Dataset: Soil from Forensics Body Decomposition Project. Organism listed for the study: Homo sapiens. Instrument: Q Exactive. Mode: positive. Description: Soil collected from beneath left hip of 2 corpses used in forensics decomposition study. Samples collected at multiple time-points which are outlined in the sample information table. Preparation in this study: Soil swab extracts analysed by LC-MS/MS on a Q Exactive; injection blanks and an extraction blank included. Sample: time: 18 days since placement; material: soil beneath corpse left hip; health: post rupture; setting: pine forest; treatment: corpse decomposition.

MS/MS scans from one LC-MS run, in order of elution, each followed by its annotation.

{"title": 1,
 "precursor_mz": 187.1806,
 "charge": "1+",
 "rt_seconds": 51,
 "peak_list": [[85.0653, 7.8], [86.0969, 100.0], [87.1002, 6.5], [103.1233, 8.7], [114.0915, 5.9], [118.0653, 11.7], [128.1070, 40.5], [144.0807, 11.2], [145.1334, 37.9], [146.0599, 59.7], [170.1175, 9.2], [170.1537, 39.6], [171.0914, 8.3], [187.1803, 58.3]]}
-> Assigned ions: 170.1537 C10H20NO+, 128.1070 C7H14NO+, 86.0969 C5H12N+. C10H23N2O+; most likely C10H22N2O as [M+H]+. No structure assigned. (p = 0.94)

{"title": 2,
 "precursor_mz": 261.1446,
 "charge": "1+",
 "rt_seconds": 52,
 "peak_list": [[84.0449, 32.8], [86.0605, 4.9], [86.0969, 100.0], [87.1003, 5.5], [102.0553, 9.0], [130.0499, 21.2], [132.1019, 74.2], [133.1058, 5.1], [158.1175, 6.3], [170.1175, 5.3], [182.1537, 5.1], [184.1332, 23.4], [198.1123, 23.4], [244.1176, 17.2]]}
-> Main product ions: 132.1019 C6H14NO2+, 86.0969 C5H12N+. C11H21N2O5+; most likely C11H20N2O5 as [M+H]+. No structure assigned. Likely class: Carboxylic acids and derivatives. (p = 0.98).
Chance of each structure for C11H20N2O5 [M+H]+: gamma-Glutamylleucine, CC(C)CC(NC(=O)CCC(N)C(=O)O)C(=O)O, p=31%; gamma-Glu-Ile, CCC(C)C(NC(=O)CCC(N)C(=O)O)C(=O)O, p=16%; 2-[[(4S)-4-amino-4-carboxybutanoyl]amino]hexanoic acid, CCCCC(NC(=O)CCC(N)C(=O)O)C(=O)O, p=4%; not listed, p=49%

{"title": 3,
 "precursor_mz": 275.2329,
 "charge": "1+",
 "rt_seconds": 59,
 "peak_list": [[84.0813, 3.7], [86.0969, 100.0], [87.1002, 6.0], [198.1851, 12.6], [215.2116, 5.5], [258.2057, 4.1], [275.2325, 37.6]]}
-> C14H31N2O3+; most likely C14H30N2O3 as [M+H]+. No structure assigned. (p = 0.98)

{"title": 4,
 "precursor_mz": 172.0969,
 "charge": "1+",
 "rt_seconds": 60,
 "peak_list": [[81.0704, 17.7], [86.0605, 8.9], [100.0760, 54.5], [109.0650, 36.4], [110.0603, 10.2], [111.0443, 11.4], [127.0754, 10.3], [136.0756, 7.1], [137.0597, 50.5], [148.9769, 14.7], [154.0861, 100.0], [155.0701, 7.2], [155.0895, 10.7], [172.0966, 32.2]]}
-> Main product ions: 154.0861 C8H12NO2+, 137.0597 C8H9O2+, 109.0650 C7H9O+, 81.0704 C6H9+. Ion formula C8H14NO3+; adduct and structure open. (p = 1.00)

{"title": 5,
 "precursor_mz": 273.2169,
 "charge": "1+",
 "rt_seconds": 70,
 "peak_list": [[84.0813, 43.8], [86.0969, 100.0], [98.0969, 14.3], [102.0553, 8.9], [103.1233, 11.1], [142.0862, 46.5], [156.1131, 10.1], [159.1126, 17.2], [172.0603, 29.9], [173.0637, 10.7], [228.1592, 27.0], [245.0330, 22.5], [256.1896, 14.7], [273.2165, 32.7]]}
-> Fragments: 142.0862 C7H12NO2+, 86.0969 C5H12N+, 84.0813 C5H10N+. Best ion formula, uncertain: C14H29N2O3+. (p = 0.82)

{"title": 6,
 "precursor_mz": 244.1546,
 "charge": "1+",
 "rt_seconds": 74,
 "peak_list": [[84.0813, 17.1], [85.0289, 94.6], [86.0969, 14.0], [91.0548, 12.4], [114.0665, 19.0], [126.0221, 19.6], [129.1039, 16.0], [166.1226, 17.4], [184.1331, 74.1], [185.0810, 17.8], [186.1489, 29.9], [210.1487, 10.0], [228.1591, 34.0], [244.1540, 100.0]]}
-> Fragment formulas: 184.1331 C10H18NO2+, 85.0289 C4H5O2+. Lipid: CAR 5:1 (C12H21NO4, [M+H]+). Double-bond position and branching are not determined.

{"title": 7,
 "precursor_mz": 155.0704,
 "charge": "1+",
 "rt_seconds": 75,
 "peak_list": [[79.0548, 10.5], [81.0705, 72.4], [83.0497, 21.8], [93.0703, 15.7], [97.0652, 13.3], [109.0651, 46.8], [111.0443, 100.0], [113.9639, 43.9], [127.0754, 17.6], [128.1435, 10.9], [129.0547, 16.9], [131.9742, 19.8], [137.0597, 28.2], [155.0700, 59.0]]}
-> Fragment formulas: 111.0443 C6H7O2+, 81.0705 C6H9+. Ion formula C8H11O3+; adduct and structure open. (p = 1.00)

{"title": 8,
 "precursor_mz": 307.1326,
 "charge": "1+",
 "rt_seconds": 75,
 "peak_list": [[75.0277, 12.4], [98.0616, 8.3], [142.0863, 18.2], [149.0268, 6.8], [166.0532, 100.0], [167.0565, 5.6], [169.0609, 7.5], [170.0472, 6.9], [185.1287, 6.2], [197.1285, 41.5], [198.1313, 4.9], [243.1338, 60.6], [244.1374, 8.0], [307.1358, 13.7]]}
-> Peaks explained: 243.1338 C11H19N2O4+, 197.1285 C10H17N2O2+, 166.0532 C5H12NO3S+, 142.0863 C7H12NO2+. C12H23N2O5S+; most likely C12H22N2O5S as [M+H]+. No structure assigned. Likely class: Carboxylic acids and derivatives. (p = 0.97)

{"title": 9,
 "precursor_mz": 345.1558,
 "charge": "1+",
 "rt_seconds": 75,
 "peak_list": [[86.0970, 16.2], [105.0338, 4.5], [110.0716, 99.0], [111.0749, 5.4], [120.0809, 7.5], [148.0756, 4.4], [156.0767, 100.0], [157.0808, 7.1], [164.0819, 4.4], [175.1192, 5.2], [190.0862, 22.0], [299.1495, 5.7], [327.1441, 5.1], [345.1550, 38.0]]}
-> Fragment formulas: 164.0819 C8H10N3O+, 156.0767 C6H10N3O2+, 110.0716 C5H8N3+. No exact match. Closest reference: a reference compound, O=C(Cc1ccccc1)NC(Cc1cnc[nH]1)C(=O)O ([M+H]+ 274.1186), shifted by +71.0371 (+C3H5NO). (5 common, 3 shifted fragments) Formula C17H20N4O4, [M+H]+. Treat the relationship as a lead only.

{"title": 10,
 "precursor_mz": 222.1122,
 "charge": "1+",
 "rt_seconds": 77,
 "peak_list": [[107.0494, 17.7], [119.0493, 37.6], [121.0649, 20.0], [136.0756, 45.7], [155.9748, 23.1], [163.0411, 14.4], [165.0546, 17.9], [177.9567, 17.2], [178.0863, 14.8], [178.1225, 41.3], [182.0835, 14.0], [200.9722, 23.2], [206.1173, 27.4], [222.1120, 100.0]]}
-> Peaks explained: 178.1225 C11H16NO+, 136.0756 C8H10NO+, 121.0649 C8H9O+, 119.0493 C8H7O+. Ion formula C12H16NO3+; adduct and structure open. (p = 0.99).
Chance of each structure for C12H15NO3 [M+H]+: hydrocotarnine, COc1c2c(cc3c1OCO3)CCN(C)C2, p=7%; O-Allyl-tyrosine, C=CCOc1ccc(CC(N)C(=O)O)cc1, p=3%; not listed, p=90%

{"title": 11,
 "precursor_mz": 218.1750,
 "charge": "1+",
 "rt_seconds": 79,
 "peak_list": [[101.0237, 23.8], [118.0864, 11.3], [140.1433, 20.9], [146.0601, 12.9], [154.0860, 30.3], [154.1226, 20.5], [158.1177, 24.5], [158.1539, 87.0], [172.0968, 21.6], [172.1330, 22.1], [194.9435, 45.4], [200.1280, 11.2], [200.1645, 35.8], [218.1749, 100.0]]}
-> C11H24NO3+; most likely C11H23NO3 as [M+H]+. No structure assigned. Likely class: Carboxylic acids and derivatives. (p = 0.96)

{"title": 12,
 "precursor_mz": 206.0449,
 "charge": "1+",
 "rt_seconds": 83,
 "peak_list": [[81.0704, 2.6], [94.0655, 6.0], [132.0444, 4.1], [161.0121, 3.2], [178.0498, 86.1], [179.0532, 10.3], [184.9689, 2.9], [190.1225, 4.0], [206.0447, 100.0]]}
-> Fragments: 178.0498 C9H8NO3+, 132.0444 C8H6NO+. C10H8NO4+; most likely C10H7NO4 as [M+H]+. No structure assigned. (p = 0.94).
Chance of each structure for C10H7NO4 [M+H]+: xanthurenic acid, O=C(O)c1cc(O)c2cccc(O)c2n1, p=28%; not listed, p=72%

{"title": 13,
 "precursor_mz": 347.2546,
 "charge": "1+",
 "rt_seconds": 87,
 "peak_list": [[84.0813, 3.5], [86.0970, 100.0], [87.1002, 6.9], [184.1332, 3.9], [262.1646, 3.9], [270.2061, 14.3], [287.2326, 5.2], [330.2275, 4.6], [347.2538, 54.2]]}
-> Fragments: 330.2275 C17H32NO5+, 287.2326 C15H31N2O3+, 270.2061 C15H28NO3+, 86.0970 C5H12N+. Best ion formula, uncertain: C17H35N2O5+. (p = 0.51)

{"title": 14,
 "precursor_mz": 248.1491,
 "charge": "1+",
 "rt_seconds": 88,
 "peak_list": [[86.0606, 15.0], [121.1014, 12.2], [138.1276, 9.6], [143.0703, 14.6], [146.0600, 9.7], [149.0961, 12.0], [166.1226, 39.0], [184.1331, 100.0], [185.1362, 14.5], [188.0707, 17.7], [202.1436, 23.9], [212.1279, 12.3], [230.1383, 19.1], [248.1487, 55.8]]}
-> C11H22NO5+; most likely C11H21NO5 as [M+H]+. No structure assigned. Likely class: Carboxylic acids and derivatives. (p = 0.97)

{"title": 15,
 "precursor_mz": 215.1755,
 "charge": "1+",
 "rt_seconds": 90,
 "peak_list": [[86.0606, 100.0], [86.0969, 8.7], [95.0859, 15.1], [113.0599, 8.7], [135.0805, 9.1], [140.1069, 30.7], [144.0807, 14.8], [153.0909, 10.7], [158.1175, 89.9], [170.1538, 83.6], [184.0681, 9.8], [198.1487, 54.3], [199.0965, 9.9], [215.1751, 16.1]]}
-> Fragments: 198.1487 C11H20NO2+, 170.1538 C10H20NO+, 158.1175 C8H16NO2+, 86.0606 C4H8NO+. Ion formula C11H23N2O2+; adduct and structure open. (p = 0.96)

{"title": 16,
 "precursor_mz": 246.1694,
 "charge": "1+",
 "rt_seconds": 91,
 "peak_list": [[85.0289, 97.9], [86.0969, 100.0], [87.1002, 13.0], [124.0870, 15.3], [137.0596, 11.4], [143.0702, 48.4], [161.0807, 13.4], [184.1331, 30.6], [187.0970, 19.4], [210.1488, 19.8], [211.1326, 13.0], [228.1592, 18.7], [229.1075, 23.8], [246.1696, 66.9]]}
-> Fragment formulas: 184.1331 C10H18NO2+, 143.0702 C7H11O3+, 86.0969 C5H12N+, 85.0289 C4H5O2+. Best ion formula, uncertain: C12H24NO4+. (p = 0.88)

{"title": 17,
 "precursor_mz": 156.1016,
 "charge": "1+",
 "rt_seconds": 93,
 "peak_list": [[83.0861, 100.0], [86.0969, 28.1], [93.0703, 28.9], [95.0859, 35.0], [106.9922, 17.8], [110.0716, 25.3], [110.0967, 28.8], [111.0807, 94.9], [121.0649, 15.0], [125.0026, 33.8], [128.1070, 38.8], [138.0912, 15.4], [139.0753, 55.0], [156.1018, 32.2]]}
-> Peaks explained: 139.0753 C8H11O2+, 111.0807 C7H11O+, 83.0861 C6H11+. Ion formula C8H14NO2+; adduct and structure open. (p = 1.00)

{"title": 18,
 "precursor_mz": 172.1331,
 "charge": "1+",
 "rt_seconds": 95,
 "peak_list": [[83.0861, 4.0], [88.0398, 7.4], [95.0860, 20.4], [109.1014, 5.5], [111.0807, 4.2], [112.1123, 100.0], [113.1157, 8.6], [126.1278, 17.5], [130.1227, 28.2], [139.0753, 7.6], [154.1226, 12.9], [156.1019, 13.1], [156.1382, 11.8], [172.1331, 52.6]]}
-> Assigned ions: 130.1227 C7H16NO+, 112.1123 C7H14N+. Ion formula C9H18NO2+; adduct and structure open. (p = 0.97)

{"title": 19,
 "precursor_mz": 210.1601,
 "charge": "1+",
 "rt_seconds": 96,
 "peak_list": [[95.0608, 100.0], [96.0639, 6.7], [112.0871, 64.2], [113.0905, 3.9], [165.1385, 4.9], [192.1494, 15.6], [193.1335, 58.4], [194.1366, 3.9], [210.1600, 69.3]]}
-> Main product ions: 193.1335 C11H17N2O+, 192.1494 C11H18N3+, 165.1385 C10H17N2+, 112.0871 C5H10N3+, 95.0608 C5H7N2+. C11H20N3O+; most likely C11H19N3O as [M+H]+. No structure assigned. Likely class: Fatty Acyls. (p = 0.96)

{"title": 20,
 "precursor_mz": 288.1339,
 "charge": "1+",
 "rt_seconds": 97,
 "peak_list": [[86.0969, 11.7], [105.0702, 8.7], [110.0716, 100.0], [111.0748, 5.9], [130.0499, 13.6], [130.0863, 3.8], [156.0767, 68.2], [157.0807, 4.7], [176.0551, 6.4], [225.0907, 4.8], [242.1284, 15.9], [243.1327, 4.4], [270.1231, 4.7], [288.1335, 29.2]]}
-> Fragments: 242.1284 C14H16N3O+, 156.0767 C6H10N3O2+, 130.0499 C5H8NO3+, 110.0716 C5H8N3+. Ion formula C15H18N3O3+; adduct and structure open. Likely class: Carboxylic acids and derivatives. (p = 0.99)
